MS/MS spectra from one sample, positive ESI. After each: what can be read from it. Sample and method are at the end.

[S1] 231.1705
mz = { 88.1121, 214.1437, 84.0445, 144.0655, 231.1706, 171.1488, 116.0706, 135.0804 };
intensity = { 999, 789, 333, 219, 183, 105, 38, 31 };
annotation = ["C5H14N+", "C11H20NO3+", "C4H6NO+", "C6H10NO3+", "C11H23N2O3+ precursor", "C9H19N2O+", "", ""]
What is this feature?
Ion C11H23N2O3+, likely [M+H]+ of C11H22N2O3; structure open. Likely class: Carboxylic acids and derivatives. It comes off at 3.8 min.

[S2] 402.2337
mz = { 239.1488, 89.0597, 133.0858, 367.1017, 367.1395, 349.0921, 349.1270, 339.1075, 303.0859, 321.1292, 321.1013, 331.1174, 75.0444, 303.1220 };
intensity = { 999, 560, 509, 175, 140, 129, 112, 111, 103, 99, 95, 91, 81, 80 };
annotation = ["C10H23O6+", "C4H9O2+", "C6H13O3+", "", "", "", "", "", "", "", "", "", "C3H7O2+", ""]
What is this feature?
Ion C16H36NO10+, likely [M+NH4]+ of C16H32O10; structure open. Likely class: Organooxygen compounds. It comes off at 3.1 min.

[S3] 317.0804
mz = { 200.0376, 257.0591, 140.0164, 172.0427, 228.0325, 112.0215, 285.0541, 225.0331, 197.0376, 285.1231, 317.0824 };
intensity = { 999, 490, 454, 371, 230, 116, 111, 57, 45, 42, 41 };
annotation = ["C8H10NO3S+", "C10H13N2O4S+", "C6H6NOS+", "C7H10NO2S+", "C9H10NO4S+", "C5H6NS+", "C11H13N2O5S+", "C9H9N2O3S+", "C8H9N2O2S+", "", "C12H17N2O6S+ precursor"]
Best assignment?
Ion C12H17N2O6S+, likely [M+H]+ of C12H16N2O6S; structure open. It comes off at 4.4 min.
Ranked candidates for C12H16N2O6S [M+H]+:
  COC(=O)CNC(=O)C1CSC2(C(=O)OC)CCC(=O)N12 (in silico): 11%
  none of these: 89%

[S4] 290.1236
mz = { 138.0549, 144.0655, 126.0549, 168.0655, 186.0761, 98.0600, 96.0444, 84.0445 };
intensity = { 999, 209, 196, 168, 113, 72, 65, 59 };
annotation = ["C7H8NO2+", "C6H10NO3+", "C6H8NO2+", "C8H10NO3+", "C8H12NO4+", "C5H8NO+", "C5H6NO+", "C4H6NO+"]
Identity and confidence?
The ion is C12H20NO7+. Likely class: Organooxygen compounds. It comes off at 2.7 min.

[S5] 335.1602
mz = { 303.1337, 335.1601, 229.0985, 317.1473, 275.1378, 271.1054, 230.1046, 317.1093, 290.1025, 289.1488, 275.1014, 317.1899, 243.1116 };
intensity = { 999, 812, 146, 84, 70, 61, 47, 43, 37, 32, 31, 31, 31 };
annotation = ["C16H19N2O4+", "C17H23N2O5+ precursor", "", "", "", "", "", "", "", "", "", "", ""]
Identity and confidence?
The ion is C17H23N2O5+. It comes off at 3.9 min.

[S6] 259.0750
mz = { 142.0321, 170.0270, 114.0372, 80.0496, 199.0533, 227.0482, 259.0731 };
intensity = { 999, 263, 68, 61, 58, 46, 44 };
annotation = ["C6H8NOS+", "C7H8NO2S+", "C5H8NS+", "C5H6N+", "C8H11N2O2S+", "C9H11N2O3S+", "C10H15N2O4S+ precursor"]
Annotation?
Ion C10H15N2O4S+, likely [M+H]+ of C10H14N2O4S; structure open. Likely class: Carboxylic acids and derivatives. It comes off at 3.6 min.

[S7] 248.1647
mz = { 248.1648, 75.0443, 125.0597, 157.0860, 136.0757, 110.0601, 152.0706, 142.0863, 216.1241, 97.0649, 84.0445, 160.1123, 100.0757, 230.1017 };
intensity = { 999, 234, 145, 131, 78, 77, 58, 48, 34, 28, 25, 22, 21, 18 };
annotation = ["C15H22NO2+ precursor", "C3H7O2+", "C7H9O2+", "", "C8H10NO+", "C6H8NO+", "C8H10NO2+", "C7H12NO2+", "", "C6H9O+", "C4H6NO+", "C11H14N+", "C5H10NO+", ""]
Best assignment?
The ion is C15H22NO2+. It comes off at 2.8 min.

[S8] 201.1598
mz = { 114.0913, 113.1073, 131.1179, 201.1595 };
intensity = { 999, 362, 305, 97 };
annotation = ["C6H12NO+", "C6H13N2+", "C6H15N2O+", "C10H21N2O2+ precursor"]
Annotation?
Ion C10H21N2O2+, likely [M+H]+ of C10H20N2O2; structure open. It comes off at 3.6 min.

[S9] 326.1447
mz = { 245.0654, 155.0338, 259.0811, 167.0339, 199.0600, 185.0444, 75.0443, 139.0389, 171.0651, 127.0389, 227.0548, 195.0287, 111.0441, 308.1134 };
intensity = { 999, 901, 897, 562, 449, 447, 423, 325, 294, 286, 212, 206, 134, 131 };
annotation = ["C10H13O7+", "C7H7O4+", "C11H15O7+", "C8H7O4+", "C9H11O5+", "", "C3H7O2+", "C7H7O3+", "C8H11O4+", "C6H7O3+", "C10H11O6+", "C9H7O5+", "C6H7O2+", ""]
What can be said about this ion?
Ion C12H24NO9+, likely [M+NH4]+ of C12H20O9; structure open. It comes off at 3.4 min.

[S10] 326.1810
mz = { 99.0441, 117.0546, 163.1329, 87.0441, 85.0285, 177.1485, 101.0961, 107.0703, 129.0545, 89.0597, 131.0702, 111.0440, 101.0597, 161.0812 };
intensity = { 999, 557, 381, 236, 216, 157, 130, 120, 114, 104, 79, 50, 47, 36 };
annotation = ["C5H7O2+", "C5H9O3+", "C8H19O3+", "C4H7O2+", "C4H5O2+", "C9H21O3+", "C6H13O+", "C4H11O3+", "C6H9O3+", "C4H9O2+", "C6H11O3+", "C6H7O2+", "C5H9O2+", ""]
Which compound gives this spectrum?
Ion C13H28NO8+, likely [M+NH4]+ of C13H24O8; structure open. It comes off at 4.9 min.

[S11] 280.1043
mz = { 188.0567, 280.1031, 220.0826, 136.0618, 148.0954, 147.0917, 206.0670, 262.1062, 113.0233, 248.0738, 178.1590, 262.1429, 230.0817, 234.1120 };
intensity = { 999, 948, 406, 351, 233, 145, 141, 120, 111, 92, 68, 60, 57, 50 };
annotation = ["C8H6N5O+", "C11H14N5O4+ precursor", "C9H10N5O2+", "C5H6N5+", "", "C9H11N2+", "C8H8N5O2+", "", "C5H5O3+", "", "", "", "", ""]
Which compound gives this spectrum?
Ion C11H14N5O4+, likely [M+H]+ of C11H13N5O4; structure open. Likely class: Carboxylic acids and derivatives. It comes off at 3.3 min.
Ranked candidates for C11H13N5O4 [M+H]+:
  COC(=O)CC(Nc1ncnc2nc[nH]c12)C(=O)OC (in silico): 17%
  none of these: 83%

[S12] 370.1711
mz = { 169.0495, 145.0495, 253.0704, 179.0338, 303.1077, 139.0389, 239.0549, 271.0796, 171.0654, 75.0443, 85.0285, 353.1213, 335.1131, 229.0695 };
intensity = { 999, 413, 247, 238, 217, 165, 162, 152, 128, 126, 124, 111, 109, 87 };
annotation = ["C8H9O4+", "C6H9O4+", "C12H13O6+", "C9H7O4+", "C13H19O8+", "C7H7O3+", "C11H11O6+", "", "C8H11O4+", "C3H7O2+", "C4H5O2+", "", "", ""]
Which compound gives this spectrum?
Ion C14H28NO10+, likely [M+NH4]+ of C14H24O10; structure open. It comes off at 3.7 min.

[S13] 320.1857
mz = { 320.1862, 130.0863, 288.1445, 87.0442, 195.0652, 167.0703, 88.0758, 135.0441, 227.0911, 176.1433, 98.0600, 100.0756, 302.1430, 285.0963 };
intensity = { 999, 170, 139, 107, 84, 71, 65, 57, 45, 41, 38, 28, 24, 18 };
annotation = ["C18H26NO4+ precursor", "C6H12NO2+", "", "C4H7O2+", "C10H11O4+", "C9H11O3+", "C4H10NO+", "C8H7O2+", "", "C12H18N+", "C5H8NO+", "C5H10NO+", "", ""]
What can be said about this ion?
The ion is C18H26NO4+. It comes off at 3.3 min.

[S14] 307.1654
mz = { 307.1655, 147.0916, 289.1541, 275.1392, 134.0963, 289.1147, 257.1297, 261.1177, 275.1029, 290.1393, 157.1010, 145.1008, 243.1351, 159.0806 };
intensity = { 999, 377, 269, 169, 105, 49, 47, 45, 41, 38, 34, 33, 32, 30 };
annotation = ["C16H23N2O4+ precursor", "C9H11N2+", "C16H21N2O3+", "C15H19N2O3+", "C9H12N+", "", "", "", "", "C16H20NO4+", "C12H13+", "C11H13+", "", "C11H11O+"]
Identity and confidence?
Best ion formula, uncertain: C16H23N2O4+. It comes off at 4.4 min.

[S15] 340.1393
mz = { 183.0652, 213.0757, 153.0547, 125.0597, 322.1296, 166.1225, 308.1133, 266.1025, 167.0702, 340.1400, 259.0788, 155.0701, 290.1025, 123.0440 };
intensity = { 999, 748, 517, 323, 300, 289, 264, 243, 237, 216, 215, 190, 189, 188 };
annotation = ["C9H11O4+", "C10H13O5+", "C8H9O3+", "C7H9O2+", "", "C10H16NO+", "C15H18NO6+", "C13H16NO5+", "C9H11O3+", "C16H22NO7+ precursor", "", "C8H11O3+", "C15H16NO5+", "C7H7O2+"]
Identity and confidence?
The ion is C16H22NO7+. It comes off at 4.3 min.

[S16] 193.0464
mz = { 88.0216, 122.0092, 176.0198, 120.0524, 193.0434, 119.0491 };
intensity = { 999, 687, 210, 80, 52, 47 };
annotation = ["C3H6NS+", "C3H8NS2+", "C6H10NOS2+", "", "", ""]
Annotation?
The ion is C6H13N2OS2+. It comes off at 4.0 min.

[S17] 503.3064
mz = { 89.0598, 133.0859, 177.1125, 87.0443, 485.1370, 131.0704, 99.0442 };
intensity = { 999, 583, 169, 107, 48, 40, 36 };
annotation = ["C4H9O2+", "C6H13O3+", "C8H17O4+", "C4H7O2+", "", "C6H11O3+", ""]
What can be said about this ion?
C22H46O12, [M+H]+: undecaethylene glycol or an isomer (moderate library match). OCCOCCOCCOCCOCCOCCOCCOCCOCCOCCOCCO. (Organic oxygen compounds > Organooxygen compounds). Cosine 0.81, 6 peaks. It comes off at 4.3 min.

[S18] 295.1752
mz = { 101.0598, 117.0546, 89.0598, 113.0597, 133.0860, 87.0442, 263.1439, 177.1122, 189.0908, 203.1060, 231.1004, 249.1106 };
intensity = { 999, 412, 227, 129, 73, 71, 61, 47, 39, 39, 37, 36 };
annotation = ["C5H9O2+", "C5H9O3+", "C4H9O2+", "C6H9O2+", "C6H13O3+", "C4H7O2+", "", "C8H17O4+", "", "", "", ""]
Best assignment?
Ion C13H27O7+, likely [M+H]+ of C13H26O7; structure open. It comes off at 4.5 min.

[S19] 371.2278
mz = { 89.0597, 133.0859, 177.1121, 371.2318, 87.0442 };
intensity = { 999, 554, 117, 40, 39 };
annotation = ["C4H9O2+", "C6H13O3+", "C8H17O4+", "C16H35O9+ precursor", ""]
What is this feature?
The ion is C16H35O9+. Likely class: Organooxygen compounds. It comes off at 3.6 min.

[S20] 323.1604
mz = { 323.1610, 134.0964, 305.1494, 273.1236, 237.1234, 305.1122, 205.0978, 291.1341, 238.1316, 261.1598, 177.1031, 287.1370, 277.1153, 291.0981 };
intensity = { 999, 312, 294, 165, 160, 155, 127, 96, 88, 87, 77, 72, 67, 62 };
annotation = ["C16H23N2O5+ precursor", "C9H12N+", "C16H21N2O4+", "C15H17N2O3+", "C12H17N2O3+", "", "C11H13N2O2+", "C15H19N2O4+", "C12H18N2O3+•", "C15H21N2O2+", "C10H13N2O+", "", "", ""]
Annotation?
The ion is C16H23N2O5+. It comes off at 3.5 min.

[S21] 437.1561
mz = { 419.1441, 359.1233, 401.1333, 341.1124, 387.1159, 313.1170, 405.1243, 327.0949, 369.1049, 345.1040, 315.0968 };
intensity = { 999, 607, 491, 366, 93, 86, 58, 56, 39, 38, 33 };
annotation = ["C20H23N2O8+", "C18H19N2O6+", "C20H21N2O7+", "C18H17N2O5+", "", "", "", "", "", "", ""]
Identity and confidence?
Formula only (level 4): C20H24N2O9, [M+H]+. It comes off at 5.0 min.

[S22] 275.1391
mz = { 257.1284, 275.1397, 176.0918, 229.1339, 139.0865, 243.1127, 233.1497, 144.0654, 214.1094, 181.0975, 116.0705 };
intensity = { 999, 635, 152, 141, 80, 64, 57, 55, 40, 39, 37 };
annotation = ["C15H17N2O2+", "C15H19N2O3+ precursor", "", "C14H17N2O+", "C7H11N2O+", "C14H15N2O2+", "", "C6H10NO3+", "", "", ""]
Annotation?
The ion is C15H19N2O3+. It comes off at 3.0 min.

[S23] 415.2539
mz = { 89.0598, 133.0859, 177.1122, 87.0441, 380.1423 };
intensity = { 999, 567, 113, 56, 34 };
annotation = ["C4H9O2+ from *CCOCCO", "C6H13O3+ from *CCOCCOCCO", "C8H17O4+ from *CCOCCOCCOCCO", "C4H7O2+", ""]
Best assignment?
Nonaethylene glycol, OCCOCCOCCOCCOCCOCCOCCOCCOCCO; C18H38O10, [M+H]+. No standard was run. Likely class: Organooxygen compounds. It comes off at 3.9 min.
Ranked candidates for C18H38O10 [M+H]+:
  Nonaethylene glycol, OCCOCCOCCOCCOCCOCCOCCOCCOCCO: 90%
  none of these: 10%

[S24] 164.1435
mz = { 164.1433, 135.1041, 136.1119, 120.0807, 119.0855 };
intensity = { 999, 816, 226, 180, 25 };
annotation = ["C11H18N+ precursor", "C9H13N+•", "C9H14N+", "C8H10N+", ""]
Best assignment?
Ion C11H18N+, likely [M+H]+ of C11H17N; structure open. Likely class: Benzene and substituted derivatives. It comes off at 3.9 min.
Ranked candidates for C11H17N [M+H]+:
  N,N-diethyl-3-methylaniline, CCN(CC)c1cccc(C)c1: 48%
  N,N-diethyl-4-methylaniline, CCN(CC)c1ccc(C)cc1: 4%
  none of these: 48%

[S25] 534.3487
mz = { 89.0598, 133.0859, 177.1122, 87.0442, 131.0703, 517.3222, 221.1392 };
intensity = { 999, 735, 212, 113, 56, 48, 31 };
annotation = ["C4H9O2+", "C6H13O3+", "C8H17O4+", "C4H7O2+", "C6H11O3+", "C23H49O12+", ""]
Annotation?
Ion C23H52NO12+, likely [M+NH4]+ of C23H48O12; structure open. Likely class: Organooxygen compounds. It comes off at 4.7 min.
Ranked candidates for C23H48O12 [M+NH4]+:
  CC(O)COCCOCCOCCOCCOCCOCCOCCOCCOCCOCCO: 30%
  COCCOCCOCCOCCOCCOCCOCCOCCOCCOCCOCCO: 28%
  OCCCOCCOCCOCCOCCOCCOCCOCCOCCOCCOCCO: 12%
  CC(CO)OCCOCCOCCOCCOCCOCCOCCOCCOCCOCCO (in silico): 3%
  none of these: 27%

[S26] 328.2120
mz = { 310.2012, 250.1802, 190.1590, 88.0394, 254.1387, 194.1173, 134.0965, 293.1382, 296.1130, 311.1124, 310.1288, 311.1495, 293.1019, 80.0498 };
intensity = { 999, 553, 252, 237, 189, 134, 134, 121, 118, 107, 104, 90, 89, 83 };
annotation = ["C17H28NO4+", "C15H24NO2+", "C13H20N+", "C3H6NO2+", "C13H20NO4+", "C11H16NO2+", "C9H12N+", "", "", "", "", "", "", "C5H6N+"]
What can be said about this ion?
The ion is C17H30NO5+. It comes off at 4.6 min.

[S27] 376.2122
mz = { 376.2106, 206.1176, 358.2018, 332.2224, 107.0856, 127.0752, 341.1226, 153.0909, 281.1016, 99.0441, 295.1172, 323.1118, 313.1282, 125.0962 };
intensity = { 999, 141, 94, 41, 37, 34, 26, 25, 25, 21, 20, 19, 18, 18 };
annotation = ["C21H30NO5+ precursor", "C12H16NO2+", "C21H28NO4+", "C20H30NO3+", "C8H11+", "C7H11O2+", "", "C9H13O2+", "", "C5H7O2+", "", "", "", "C8H13O+"]
What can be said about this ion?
Ion C21H30NO5+, likely [M+H]+ of C21H29NO5; structure open. It comes off at 5.0 min.

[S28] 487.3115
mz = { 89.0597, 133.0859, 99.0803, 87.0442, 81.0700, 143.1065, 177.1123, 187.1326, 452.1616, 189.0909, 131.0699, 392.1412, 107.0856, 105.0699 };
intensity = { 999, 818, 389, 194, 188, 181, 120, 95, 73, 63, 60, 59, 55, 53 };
annotation = ["C4H9O2+", "C6H13O3+", "C6H11O+", "C4H7O2+", "C6H9+", "C8H15O2+", "C8H17O4+", "C10H19O3+", "", "C12H13O2+", "C6H11O3+", "", "C8H11+", "C8H9+"]
Identity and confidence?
Ion C22H47O11+, likely [M+H]+ of C22H46O11; structure open. Likely class: Organooxygen compounds. It comes off at 5.1 min.

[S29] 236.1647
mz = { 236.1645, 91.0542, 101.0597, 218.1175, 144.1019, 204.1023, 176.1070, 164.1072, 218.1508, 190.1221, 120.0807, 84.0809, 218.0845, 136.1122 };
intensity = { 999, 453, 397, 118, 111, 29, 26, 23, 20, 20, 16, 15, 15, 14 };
annotation = ["C14H22NO2+ precursor", "C7H7+", "C5H9O2+", "", "C7H14NO2+", "", "C11H14NO+", "C10H14NO+", "", "C12H16NO+", "", "", "", ""]
Which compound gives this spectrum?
The ion is C14H22NO2+. It comes off at 3.5 min.
Ranked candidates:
  benzyl-(4-methoxy-4-oxobutyl)-dimethylazanium, COC(=O)CCC[N+](C)(C)Cc1ccccc1 as [M]+: 24%
  5-(1-phenylpropan-2-ylamino)pentanoic acid, CC(Cc1ccccc1)NCCCCC(=O)O as [M+H]+: 5%
  none of these: 71%

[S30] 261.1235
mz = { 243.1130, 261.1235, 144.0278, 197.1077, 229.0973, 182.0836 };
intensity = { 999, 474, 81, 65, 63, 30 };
annotation = ["C14H15N2O2+", "C14H17N2O3+ precursor", "", "C13H13N2+", "C13H13N2O2+", ""]
What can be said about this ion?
The ion is C14H17N2O3+. It comes off at 3.5 min.

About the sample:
Source given for the study: environmental samples
Mass spectrometer: Q Exactive
Preparation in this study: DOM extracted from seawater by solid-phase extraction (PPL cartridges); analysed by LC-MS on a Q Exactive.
Extract: solid-phase extraction (PPL)
Method: Q Exactive LC-MS
Material: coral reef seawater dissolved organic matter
Setting: coral reef
Project: DOM - Curacao Coral Reef
Tags: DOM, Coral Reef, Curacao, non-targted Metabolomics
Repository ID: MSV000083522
